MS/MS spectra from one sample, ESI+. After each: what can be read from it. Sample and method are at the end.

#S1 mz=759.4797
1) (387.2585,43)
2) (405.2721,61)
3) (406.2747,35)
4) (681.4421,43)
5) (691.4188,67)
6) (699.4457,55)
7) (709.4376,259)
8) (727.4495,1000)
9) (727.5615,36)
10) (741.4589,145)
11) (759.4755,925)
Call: No confident match or formula. It comes off at 459 s.

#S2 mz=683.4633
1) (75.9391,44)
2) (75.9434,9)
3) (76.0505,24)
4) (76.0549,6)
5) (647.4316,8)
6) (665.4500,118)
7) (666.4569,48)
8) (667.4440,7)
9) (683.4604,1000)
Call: No confident match or formula. It comes off at 468 s.

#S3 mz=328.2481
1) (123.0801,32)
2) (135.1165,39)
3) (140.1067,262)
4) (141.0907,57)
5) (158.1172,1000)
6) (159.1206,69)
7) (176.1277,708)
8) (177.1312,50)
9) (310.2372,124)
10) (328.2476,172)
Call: [M+H]+ of C18H33NO4; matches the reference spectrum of CC(C)CC1NC(=O)CCCCCCCC(C)OC(=O)CC1O. It comes off at 471 s.
Peak formulas, by exact mass: 123.0801: C8H11O+; 135.1165: C10H15+; 140.1067: C8H14NO+; 158.1172: C8H16NO2+; 176.1277: C8H18NO3+; 310.2372: C18H32NO3+ loss of H2O; 328.2476: precursor

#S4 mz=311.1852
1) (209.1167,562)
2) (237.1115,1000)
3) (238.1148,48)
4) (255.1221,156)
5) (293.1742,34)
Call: Ion formula probably C17H27O5+. Estimated probability 0.83. It comes off at 484 s.
Peak formulas, by exact mass: 209.1167: C12H17O3+; 237.1115: C13H17O4+ loss of C4H10O; 255.1221: C13H19O5+ loss of C4H8

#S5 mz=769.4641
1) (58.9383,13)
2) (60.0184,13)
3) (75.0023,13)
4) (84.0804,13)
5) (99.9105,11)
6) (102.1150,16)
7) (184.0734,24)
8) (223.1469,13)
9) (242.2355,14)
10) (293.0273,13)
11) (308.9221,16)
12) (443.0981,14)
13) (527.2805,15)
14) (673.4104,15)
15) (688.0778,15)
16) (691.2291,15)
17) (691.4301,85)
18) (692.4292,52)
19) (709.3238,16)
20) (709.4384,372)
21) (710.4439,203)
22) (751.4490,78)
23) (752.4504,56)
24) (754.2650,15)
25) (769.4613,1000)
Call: No confident match or formula. It comes off at 486 s.

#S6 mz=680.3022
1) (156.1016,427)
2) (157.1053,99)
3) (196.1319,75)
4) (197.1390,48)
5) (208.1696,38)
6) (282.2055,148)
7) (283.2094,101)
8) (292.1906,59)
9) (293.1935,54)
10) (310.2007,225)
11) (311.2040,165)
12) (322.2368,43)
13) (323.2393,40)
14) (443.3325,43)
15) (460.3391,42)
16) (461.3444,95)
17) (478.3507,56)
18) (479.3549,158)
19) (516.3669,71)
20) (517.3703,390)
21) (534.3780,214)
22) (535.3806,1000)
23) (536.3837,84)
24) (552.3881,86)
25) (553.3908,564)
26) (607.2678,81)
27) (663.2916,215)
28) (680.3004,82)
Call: Unassigned. It comes off at 513 s.

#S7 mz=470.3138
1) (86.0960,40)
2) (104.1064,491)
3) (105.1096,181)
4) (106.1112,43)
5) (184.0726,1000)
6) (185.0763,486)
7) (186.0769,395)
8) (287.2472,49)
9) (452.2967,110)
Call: No annotation. It comes off at 520 s.

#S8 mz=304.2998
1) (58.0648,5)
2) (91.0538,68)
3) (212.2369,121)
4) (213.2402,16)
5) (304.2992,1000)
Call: [M]+ of C21H38N: Benzododecinium, CCCCCCCCCCCC[N+](C)(C)Cc1ccccc1, or an isomer much like it. Class: Benzene and substituted derivatives. Estimated probability 0.96. It comes off at 527 s.
Chance of each structure for C21H38N [M]+: Benzododecinium, CCCCCCCCCCCC[N+](C)(C)Cc1ccccc1: 0.96; other: 0.04
Peak formulas, by exact mass: 58.0648: C3H8N+; 91.0538: C7H7+; 212.2369: C14H30N+ loss of C7H8; 304.2992: precursor

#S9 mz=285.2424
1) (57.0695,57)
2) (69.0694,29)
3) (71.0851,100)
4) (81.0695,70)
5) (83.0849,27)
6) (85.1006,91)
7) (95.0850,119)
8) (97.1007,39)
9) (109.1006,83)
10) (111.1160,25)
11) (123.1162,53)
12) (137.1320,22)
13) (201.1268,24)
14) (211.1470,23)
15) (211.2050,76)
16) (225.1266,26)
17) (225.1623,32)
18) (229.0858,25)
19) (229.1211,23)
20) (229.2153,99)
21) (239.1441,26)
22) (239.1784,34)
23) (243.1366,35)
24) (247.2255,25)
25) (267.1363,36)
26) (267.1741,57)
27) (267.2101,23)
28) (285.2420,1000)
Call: Ion formula C17H33O3+; adduct and structure open. Estimated probability 1.00. It comes off at 540 s.
Peak formulas, by exact mass: 57.0695: C4H9+; 69.0694: C5H9+; 71.0851: C5H11+; 81.0695: C6H9+; 83.0849: C6H11+; 85.1006: C6H13+; 95.0850: C7H11+; 97.1007: C7H13+; 109.1006: C8H13+; 111.1160: C8H15+; 123.1162: C9H15+; 137.1320: C10H17+; 211.2050: C14H27O+ loss of C3H6O2; 229.2153: C14H29O2+ loss of C3H4O; 247.2255: C14H31O3+ loss of C3H2; 285.2420: precursor

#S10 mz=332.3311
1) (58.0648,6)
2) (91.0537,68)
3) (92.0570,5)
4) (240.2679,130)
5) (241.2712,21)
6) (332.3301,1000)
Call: [M]+ of C23H42N: Benzyl-dimethyl-tetradecylammonium, CCCCCCCCCCCCCC[N+](C)(C)Cc1ccccc1, or an isomer much like it. Class: Benzene and substituted derivatives. Estimated probability 0.96. It comes off at 554 s.
Chance of each structure for C23H42N [M]+: Benzyl-dimethyl-tetradecylammonium, CCCCCCCCCCCCCC[N+](C)(C)Cc1ccccc1: 0.96; other: 0.04
Peak formulas, by exact mass: 58.0648: C3H8N+; 91.0537: C7H7+; 240.2679: C16H34N+ loss of C7H8; 332.3301: precursor

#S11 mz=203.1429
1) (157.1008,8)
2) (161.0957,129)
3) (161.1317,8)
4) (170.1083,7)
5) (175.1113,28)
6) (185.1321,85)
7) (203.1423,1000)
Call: Ion formula C14H19O+; adduct and structure open. Estimated probability 1.00. It comes off at 567 s.
Peak formulas, by exact mass: 157.1008: C12H13+ loss of C2H6O; 161.0957: C11H13O+ loss of C3H6; 161.1317: C12H17+ loss of C2H2O; 175.1113: C12H15O+ loss of C2H4; 185.1321: C14H17+ loss of H2O; 203.1423: precursor

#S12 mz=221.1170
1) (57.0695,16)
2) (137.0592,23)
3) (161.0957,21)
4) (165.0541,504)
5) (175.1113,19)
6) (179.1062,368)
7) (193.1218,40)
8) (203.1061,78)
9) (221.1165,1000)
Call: Ion formula C13H17O3+; adduct and structure open. Estimated probability 1.00. It comes off at 567 s.
Peak formulas, by exact mass: 137.0592: C8H9O2+ loss of C5H8O; 161.0957: C11H13O+ loss of C2H4O2; 165.0541: C9H9O3+ loss of C4H8; 179.1062: C11H15O2+ loss of C2H2O; 193.1218: C12H17O2+ loss of CO; 203.1061: C13H15O2+ loss of H2O; 221.1165: precursor

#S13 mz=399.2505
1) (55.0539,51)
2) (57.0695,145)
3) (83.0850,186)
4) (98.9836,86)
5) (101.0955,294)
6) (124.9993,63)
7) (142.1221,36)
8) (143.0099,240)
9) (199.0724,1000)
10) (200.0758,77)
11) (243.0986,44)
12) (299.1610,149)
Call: [M+H]+, C18H39O7P, CCCCOCCOP(=O)(OCCOCCCC)OCCOCCCC, Tri(butoxyethyl)phosphate [level 2]. It comes off at 574 s.
Peak formulas, by exact mass: 57.0695: C4H9+; 83.0850: C6H11+; 98.9836: H4O4P+; 101.0955: C6H13O+; 124.9993: C2H6O4P+; 143.0099: C2H8O5P+; 199.0724: C6H16O5P+; 243.0986: C8H20O6P+; 299.1610: C12H28O6P+

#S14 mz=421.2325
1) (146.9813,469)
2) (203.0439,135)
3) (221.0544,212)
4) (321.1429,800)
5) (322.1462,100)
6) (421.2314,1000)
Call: C18H39NaO7P+; most likely C18H39O7P as [M+Na]+. No structure assigned. Class: Organic phosphoric acids and derivatives. Estimated probability 1.00. It comes off at 574 s.
Chance of each structure for C18H39O7P [M+Na]+: Tri(butoxyethyl)phosphate, CCCCOCCOP(=O)(OCCOCCCC)OCCOCCCC: 0.17; other: 0.83
Peak formulas, by exact mass: 146.9813: C2H5NaO4P+; 203.0439: C6H13NaO4P+; 221.0544: C6H15NaO5P+; 321.1429: C12H27NaO6P+; 421.2314: precursor

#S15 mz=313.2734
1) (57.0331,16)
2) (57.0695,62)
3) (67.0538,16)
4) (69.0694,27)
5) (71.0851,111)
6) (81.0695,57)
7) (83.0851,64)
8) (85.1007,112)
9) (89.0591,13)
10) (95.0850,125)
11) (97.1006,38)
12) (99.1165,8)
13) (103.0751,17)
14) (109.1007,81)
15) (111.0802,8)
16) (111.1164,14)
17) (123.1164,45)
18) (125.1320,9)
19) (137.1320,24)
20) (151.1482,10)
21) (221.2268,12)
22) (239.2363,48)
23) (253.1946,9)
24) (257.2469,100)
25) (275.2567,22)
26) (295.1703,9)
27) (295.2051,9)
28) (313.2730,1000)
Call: Ion formula C19H37O3+; adduct and structure open. Class: Glycerolipids. Estimated probability 1.00. It comes off at 605 s.
Peak formulas, by exact mass: 57.0331: C3H5O+; 57.0695: C4H9+; 67.0538: C5H7+; 69.0694: C5H9+; 71.0851: C5H11+; 81.0695: C6H9+; 83.0851: C6H11+; 85.1007: C6H13+; 95.0850: C7H11+; 97.1006: C7H13+; 99.1165: C7H15+; 103.0751: C5H11O2+; 109.1007: C8H13+; 111.0802: C7H11O+; 111.1164: C8H15+; 123.1164: C9H15+; 125.1320: C9H17+; 137.1320: C10H17+; 151.1482: C11H19+; 239.2363: C16H31O+ loss of C3H6O2; 257.2469: C16H33O2+ loss of C3H4O; 275.2567: C16H35O3+ loss of C3H2; 313.2730: precursor

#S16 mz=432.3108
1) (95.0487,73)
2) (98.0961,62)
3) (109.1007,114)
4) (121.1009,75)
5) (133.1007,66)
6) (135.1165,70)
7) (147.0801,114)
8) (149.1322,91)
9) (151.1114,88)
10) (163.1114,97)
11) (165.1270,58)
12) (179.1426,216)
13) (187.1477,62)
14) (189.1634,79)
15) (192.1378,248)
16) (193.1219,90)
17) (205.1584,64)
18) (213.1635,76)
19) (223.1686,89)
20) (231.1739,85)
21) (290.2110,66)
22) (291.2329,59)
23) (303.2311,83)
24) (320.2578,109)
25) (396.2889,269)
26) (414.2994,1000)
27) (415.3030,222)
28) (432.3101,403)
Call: Ion formula C26H42NO4+; adduct and structure open. Estimated probability 0.99. It comes off at 633 s.
Peak formulas, by exact mass: 95.0487: C6H7O+; 98.0961: C6H12N+; 109.1007: C8H13+; 121.1009: C9H13+; 133.1007: C10H13+; 135.1165: C10H15+; 147.0801: C10H11O+; 149.1322: C11H17+; 151.1114: C10H15O+; 163.1114: C11H15O+; 165.1270: C11H17O+; 179.1426: C12H19O+; 187.1477: C14H19+; 189.1634: C14H21+; 192.1378: C12H18NO+; 193.1219: C12H17O2+; 205.1584: C14H21O+; 213.1635: C16H21+; 223.1686: C14H23O2+; 231.1739: C16H23O+; 290.2110: C18H28NO2+; 303.2311: C20H31O2+; 320.2578: C20H34NO2+; 396.2889: C26H38NO2+ loss of 2 H2O; 414.2994: C26H40NO3+ loss of H2O; 432.3101: precursor

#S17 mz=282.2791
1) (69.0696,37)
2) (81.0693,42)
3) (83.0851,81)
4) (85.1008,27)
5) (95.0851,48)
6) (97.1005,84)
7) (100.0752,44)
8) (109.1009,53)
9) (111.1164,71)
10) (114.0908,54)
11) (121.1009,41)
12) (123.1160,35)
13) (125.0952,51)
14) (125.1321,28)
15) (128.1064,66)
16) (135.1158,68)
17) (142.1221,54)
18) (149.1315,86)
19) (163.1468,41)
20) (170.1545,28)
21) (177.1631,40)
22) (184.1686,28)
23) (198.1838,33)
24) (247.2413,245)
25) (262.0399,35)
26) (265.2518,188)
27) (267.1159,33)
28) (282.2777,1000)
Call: Ion formula C18H36NO+; adduct and structure open. Estimated probability 1.00. It comes off at 638 s.
Peak formulas, by exact mass: 69.0696: C5H9+; 81.0693: C6H9+; 83.0851: C6H11+; 85.1008: C6H13+; 95.0851: C7H11+; 97.1005: C7H13+; 100.0752: C5H10NO+; 109.1009: C8H13+; 111.1164: C8H15+; 114.0908: C6H12NO+; 121.1009: C9H13+; 123.1160: C9H15+; 125.0952: C8H13O+; 125.1321: C9H17+; 128.1064: C7H14NO+; 135.1158: C10H15+; 142.1221: C8H16NO+; 149.1315: C11H17+; 184.1686: C11H22NO+ loss of C7H14; 198.1838: C12H24NO+ loss of C6H12; 247.2413: C18H31+ loss of H2O + NH3; 265.2518: C18H33O+ loss of NH3; 282.2777: precursor

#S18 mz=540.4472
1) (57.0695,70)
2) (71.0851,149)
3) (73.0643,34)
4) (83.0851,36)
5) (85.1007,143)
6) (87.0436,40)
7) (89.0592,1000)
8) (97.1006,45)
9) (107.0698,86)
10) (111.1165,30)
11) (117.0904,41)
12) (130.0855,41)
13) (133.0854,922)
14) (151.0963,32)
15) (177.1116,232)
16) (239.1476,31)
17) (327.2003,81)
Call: C28H62NO8+; most likely C28H58O8 as [M+NH4]+. No structure assigned. Class: Organooxygen compounds. Estimated probability 0.99. It comes off at 641 s.
Chance of each structure for C28H58O8 [M+NH4]+: CCCCCCCCCCCCCCOCCOCCOCCOCCOCCOCCOCCO: 0.53; other: 0.47
Peak formulas, by exact mass: 57.0695: C4H9+; 71.0851: C5H11+; 85.1007: C6H13+; 87.0436: C4H7O2+; 97.1006: C7H13+; 107.0698: C4H11O3+; 117.0904: C6H13O2+; 327.2003: C14H31O8+

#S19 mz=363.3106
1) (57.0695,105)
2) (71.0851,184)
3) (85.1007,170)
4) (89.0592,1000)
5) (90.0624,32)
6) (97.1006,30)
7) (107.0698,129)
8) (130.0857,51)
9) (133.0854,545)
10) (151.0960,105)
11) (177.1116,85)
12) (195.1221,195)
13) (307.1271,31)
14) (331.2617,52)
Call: [M+H]+ of C20H42O5. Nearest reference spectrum 3,6,9,12-Tetraoxatetracosan-1-ol, CCCCCCCCCCCCOCCOCCOCCOCCO; the fit is partial, so an isomer is as likely. Chain isomers are possible. It comes off at 646 s.
Peak formulas, by exact mass: 57.0695: C4H9+; 71.0851: C5H11+; 85.1007: C6H13+; 97.1006: C7H13+; 107.0698: C4H11O3+; 151.0960: C6H15O4+; 195.1221: C8H19O5+

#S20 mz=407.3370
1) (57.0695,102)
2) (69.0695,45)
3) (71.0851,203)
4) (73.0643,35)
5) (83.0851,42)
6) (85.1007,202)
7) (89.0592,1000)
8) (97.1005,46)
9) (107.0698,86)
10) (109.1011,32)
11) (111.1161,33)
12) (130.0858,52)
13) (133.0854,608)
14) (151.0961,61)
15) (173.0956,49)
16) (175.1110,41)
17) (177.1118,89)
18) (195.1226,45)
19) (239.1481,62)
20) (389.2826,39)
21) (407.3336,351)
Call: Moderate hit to Laureth-5, CCCCCCCCCCCCOCCOCCOCCOCCOCCO; C22H46O6 as [M+H]+. The formula is firmer than the structure. Chain isomers are possible. Compound class: Organic oxygen compounds > Organooxygen compounds. It comes off at 656 s.
Peak formulas, by exact mass: 57.0695: C4H9+; 69.0695: C5H9+; 71.0851: C5H11+; 73.0643: C4H9O+; 83.0851: C6H11+; 85.1007: C6H13+; 97.1005: C7H13+; 111.1161: C8H15+; 151.0961: C6H15O4+; 195.1226: C8H19O5+; 239.1481: C10H23O6+; 407.3336: precursor

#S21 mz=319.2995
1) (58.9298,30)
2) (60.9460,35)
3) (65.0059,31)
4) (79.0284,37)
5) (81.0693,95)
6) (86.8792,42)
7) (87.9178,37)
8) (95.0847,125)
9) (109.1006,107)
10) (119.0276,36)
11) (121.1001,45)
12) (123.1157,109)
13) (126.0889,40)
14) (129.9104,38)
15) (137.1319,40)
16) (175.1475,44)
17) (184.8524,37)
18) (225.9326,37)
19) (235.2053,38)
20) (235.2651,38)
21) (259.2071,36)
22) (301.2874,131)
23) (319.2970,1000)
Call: Ion formula C22H39O+; adduct and structure open. Estimated probability 0.96. It comes off at 688 s.
Peak formulas, by exact mass: 81.0693: C6H9+; 95.0847: C7H11+; 109.1006: C8H13+; 121.1001: C9H13+; 123.1157: C9H15+; 137.1319: C10H17+; 175.1475: C13H19+; 235.2053: C16H27O+ loss of C6H12; 301.2874: C22H37+ loss of H2O; 319.2970: precursor

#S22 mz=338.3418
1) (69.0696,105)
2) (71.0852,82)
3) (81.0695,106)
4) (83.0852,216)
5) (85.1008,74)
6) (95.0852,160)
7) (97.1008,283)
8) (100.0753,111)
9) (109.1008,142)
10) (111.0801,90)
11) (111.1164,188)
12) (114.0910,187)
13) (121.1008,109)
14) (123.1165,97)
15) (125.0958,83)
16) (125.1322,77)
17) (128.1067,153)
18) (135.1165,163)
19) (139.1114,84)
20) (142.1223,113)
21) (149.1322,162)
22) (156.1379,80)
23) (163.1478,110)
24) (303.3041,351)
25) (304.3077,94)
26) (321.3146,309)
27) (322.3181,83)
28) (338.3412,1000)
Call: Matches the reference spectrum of FA 22:1 amide: C22H43NO, ion [M+H]+. It comes off at 689 s.
Peak formulas, by exact mass: 81.0695: C6H9+; 83.0852: C6H11+; 85.1008: C6H13+; 95.0852: C7H11+; 97.1008: C7H13+; 100.0753: C5H10NO+; 109.1008: C8H13+; 111.0801: C7H11O+; 111.1164: C8H15+; 114.0910: C6H12NO+; 121.1008: C9H13+; 123.1165: C9H15+; 125.0958: C8H13O+; 125.1322: C9H17+; 128.1067: C7H14NO+; 135.1165: C10H15+; 139.1114: C9H15O+; 142.1223: C8H16NO+; 149.1322: C11H17+; 156.1379: C9H18NO+; 163.1478: C12H19+; 303.3041: C22H39+ loss of H2O + NH3; 321.3146: C22H41O+ loss of NH3; 338.3412: precursor

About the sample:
Source given for the study: environmental samples
MS platform: LTQ Orbitrap Elite
Study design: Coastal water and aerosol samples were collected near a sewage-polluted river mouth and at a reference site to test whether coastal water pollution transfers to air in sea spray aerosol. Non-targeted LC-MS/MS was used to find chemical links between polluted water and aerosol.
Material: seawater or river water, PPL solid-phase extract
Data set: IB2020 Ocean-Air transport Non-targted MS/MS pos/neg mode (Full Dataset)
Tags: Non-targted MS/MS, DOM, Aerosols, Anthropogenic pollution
